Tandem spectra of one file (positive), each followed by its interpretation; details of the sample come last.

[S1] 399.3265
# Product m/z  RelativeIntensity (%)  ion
381.3155  100  C27H41O+ loss of H2O
399.3266  41  C27H43O2+ precursor
105.0701  39  C8H9+
131.0862  32  C10H11+
155.0866  28  C12H11+
95.0862  23  C7H11+
184.0743  21
119.0860  21  C9H11+
57.0707  20  C4H9+
311.2952  20  C20H39O2+ loss of C7H4
-> Ion formula C27H43O2+; adduct and structure open. (p = 0.99). Elutes at 7.6 min.

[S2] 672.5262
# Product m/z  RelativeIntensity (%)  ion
89.0598  100  C4H9O2+
133.0859  56  C6H13O3+
177.1121  18  C8H17O4+
459.2798  7  C20H43O11+
87.0444  6  C4H7O2+
-> Ion C34H74NO11+, likely [M+NH4]+ of C34H70O11; structure open. (p = 0.91). Elutes at 7.7 min.
Structure candidates for C34H70O11 [M+NH4]+, most likely first: CCCCCCCCCCCCCCOCCOCCOCCOCCOCCOCCOCCOCCOCCOCCO: 0.28 | CCCCCCCCCCCCC(C)OCCOCCOCCOCCOCCOCCOCCOCCOCCOCCO (in silico): 0.05 | other: 0.67

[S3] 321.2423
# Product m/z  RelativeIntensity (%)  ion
95.0856  100  C7H11+
109.1015  12  C8H13+
303.2335  11
98.0550  6
304.2330  6
69.0703  6  C5H9+
-> Ion formula C20H33O3+; adduct and structure open. (p = 1.00). Elutes at 7.7 min.

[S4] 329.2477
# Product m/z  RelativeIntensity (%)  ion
329.2476  100  C22H33O2+ precursor
81.0701  14  C6H9+
131.0854  14  C10H11+
121.1013  12  C9H13+
95.0857  12  C7H11+
93.0700  12  C7H9+
147.1166  11  C11H15+
173.1327  11  C13H17+
133.1013  11  C10H13+
109.1015  11  C8H13+
-> Ion formula C22H33O2+; adduct and structure open. (p = 1.00). Elutes at 7.8 min.

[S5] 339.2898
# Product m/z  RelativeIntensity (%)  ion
339.2898  100  C21H39O3+ precursor
83.0857  77  C6H11+
95.0857  69  C7H11+
69.0702  62  C5H9+
97.1010  51  C7H13+
81.0702  39  C6H9+
109.1013  36  C8H13+
55.0547  36  C4H7+
57.0704  35  C4H9+
135.1166  30  C10H15+
-> Ion formula C21H39O3+; adduct and structure open. (p = 1.00). Elutes at 7.8 min.

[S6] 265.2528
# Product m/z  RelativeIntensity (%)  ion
265.2525  100  C18H33O+ precursor
95.0857  68  C7H11+
81.0702  54  C6H9+
69.0702  50  C5H9+
83.0857  50  C6H11+
135.1169  49  C10H15+
121.1013  48  C9H13+
97.1013  42  C7H13+
67.0545  33  C5H7+
109.1012  32  C8H13+
-> Ion formula C18H33O+; adduct and structure open. Likely class: Fatty Acyls. (p = 1.00). Elutes at 7.8 min.

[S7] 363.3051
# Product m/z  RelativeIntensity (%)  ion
363.3049  100  C27H39+ precursor
157.1015  17  C12H13+
209.1326  11  C16H17+
223.1485  11  C17H19+
195.1167  10  C15H15+
250.1708  8
197.1321  7  C15H17+
211.1487  6  C16H19+
69.0702  5  C5H9+
251.1787  5  C19H23+
-> Ion formula C27H39+; adduct and structure open. (p = 0.91). Elutes at 7.9 min.

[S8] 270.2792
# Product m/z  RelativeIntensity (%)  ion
270.2792  100  C17H36NO+ precursor
158.1542  21  C9H20NO+
71.0858  7  C5H11+
57.0704  6  C4H9+
116.1080  3  C6H14NO+
189.2333  3
-> Ion C17H36NO+, likely [M+H]+ of C17H35NO; structure open. (p = 0.96). Elutes at 7.9 min.
Structure candidates for C17H35NO [M+H]+, most likely first: N,N-bis(2-ethylhexyl)formamide, CCCCC(CC)CN(C=O)CC(CC)CCCC: 0.28 | N,N-dioctylformamide, CCCCCCCCN(C=O)CCCCCCCC: 0.06 | N-octylnonanamide, CCCCCCCCNC(=O)CCCCCCCC: 0.04 | other: 0.62

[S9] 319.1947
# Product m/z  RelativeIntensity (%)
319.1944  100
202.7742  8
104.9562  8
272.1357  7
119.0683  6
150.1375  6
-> Not annotated. Elutes at 7.9 min.

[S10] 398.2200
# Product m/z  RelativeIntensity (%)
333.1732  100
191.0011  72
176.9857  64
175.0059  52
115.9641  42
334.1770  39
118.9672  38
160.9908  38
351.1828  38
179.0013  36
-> No confident match or formula. Elutes at 8.3 min.

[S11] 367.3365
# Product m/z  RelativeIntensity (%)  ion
367.3354  100  C27H43+ precursor
95.0855  48  C7H11+
159.1171  45  C12H15+
109.1011  16  C8H13+
145.1016  16  C11H13+
69.0703  13  C5H9+
107.0856  11  C8H11+
213.1634  10  C16H21+
97.1009  9  C7H13+
81.0698  9  C6H9+
-> Ion formula C27H43+; adduct and structure open. Likely class: Steroids and steroid derivatives. (p = 1.00). Elutes at 8.6 min.

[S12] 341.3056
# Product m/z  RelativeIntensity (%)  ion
341.3054  100  C21H41O3+ precursor
57.0704  52  C4H9+
71.0859  35  C5H11+
85.1012  30  C6H13+
95.0857  24  C7H11+
81.0701  18  C6H9+
83.0857  14  C6H11+
97.1013  14  C7H13+
57.0341  8  C3H5O+
109.1012  8  C8H13+
-> Ion formula C21H41O3+; adduct and structure open. (p = 1.00). Elutes at 8.8 min.

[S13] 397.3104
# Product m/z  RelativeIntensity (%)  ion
189.0912  100  C12H13O2+
397.3097  69  C27H41O2+ precursor
115.9648  30
95.0860  28  C7H11+
203.1068  18  C13H15O2+
184.0737  14
109.1017  12  C8H13+
229.1223  8  C15H17O2+
57.0705  7  C4H9+
333.8290  6
-> Ion formula C27H41O2+; adduct and structure open. Likely class: Steroids and steroid derivatives. (p = 0.92). Elutes at 8.9 min.
Structure candidates, most likely first: CCCCCCC(C)(C)c1cc(OC)c(C2C=C(CO)C3CC2C3(C)C)c(OC)c1 as [M+H-H2O]+: 0.30 | CC(C)CCCC(C)C1CCC2C3=CC=C4CC(=O)C5OC5C4(C)C3CCC21C as [M+H]+: 0.08 | CC(C)CCCC(C)C1CCC2C3C(=O)C=C4C=CC(=O)CC4(C)C3CCC12C as [M+H]+: 0.07 | other: 0.55

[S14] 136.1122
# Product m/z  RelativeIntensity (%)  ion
136.1122  100  C9H14N+ precursor
121.0889  7  C8H11N+•
107.0857  2  C8H11+ loss of CH3N
81.0698  2  C6H9+ loss of C3H5N
64.8892  1
98.9376  1
-> Ion formula C9H14N+; adduct and structure open. (p = 0.99). Elutes at 9.5 min.

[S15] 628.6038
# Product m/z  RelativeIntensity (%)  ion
264.2688  100  C18H34N+
262.2527  30  C18H32N+
282.2790  16  C18H36NO+
252.2681  6  C17H34N+
265.2715  5
94.0745  4
331.8065  4
502.6820  4
82.0651  3
102.8669  3
-> Fragments are those of a ceramide. Mass fits Cer 42:3;O2, C42H79NO3, as [M+H-H2O]+. Elutes at 9.9 min.

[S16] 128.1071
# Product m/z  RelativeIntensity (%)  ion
128.1071  100  C7H14NO+ precursor
60.0449  25  C2H6NO+ loss of C5H8
69.0703  23  C5H9+ loss of C2H5NO
118.9674  8
58.0656  6  C3H8N+ loss of C4H6O
100.0756  6  C5H10NO+ loss of C2H4
59.9306  5
86.9417  2
-> Ion formula C7H14NO+; adduct and structure open. (p = 1.00). Elutes at 11.7 min.
Structure candidates for C7H13NO [M+H]+, most likely first: N-cyclopentylacetamide, CC(=O)NC1CCCC1: 0.17 | 2,4,4-trimethyl-5,6-dihydro-1,3-oxazine, CC1=NC(C)(C)CCO1: 0.04 | other: 0.79

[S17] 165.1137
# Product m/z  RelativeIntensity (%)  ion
148.0870  100  C8H10N3+ loss of NH3
165.1138  89  C8H13N4+ precursor
107.0605  62  C6H7N2+ loss of C2H6N2
83.0606  56  C4H7N2+ loss of C4H6N2
124.0870  43  C6H10N3+ loss of C2H3N
142.9670  29
115.9642  18
125.0822  17  C5H9N4+ loss of C3H4
66.0342  6  C4H4N+ loss of C4H9N3
116.9721  6
-> Ion formula C8H13N4+; adduct and structure open. (p = 1.00). Elutes at 11.8 min.

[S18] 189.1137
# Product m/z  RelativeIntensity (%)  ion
189.1138  100  C10H13N4+ precursor
148.0870  13  C8H10N3+ loss of C2H3N
107.0605  9  C6H7N2+ loss of C4H6N2
172.0870  6  C10H10N3+ loss of NH3
149.0818  2  C7H9N4+ loss of C3H4
173.0827  1  C9H9N4+ loss of CH4
108.0555  1  C5H6N3+ loss of C5H7N
162.8040  1
65.8996  1
-> Ion formula C10H13N4+; adduct and structure open. (p = 1.00). Elutes at 11.8 min.

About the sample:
Sample origin: Mus musculus
Acquired on: Q Exactive
Sample metadata: extract: methanol-water (1:1); sex: female; method: C18 reverse phase, positive ESI, Q Exactive; material: bladder
Study: ABX 3D Mouse Plates 17-21
Accession: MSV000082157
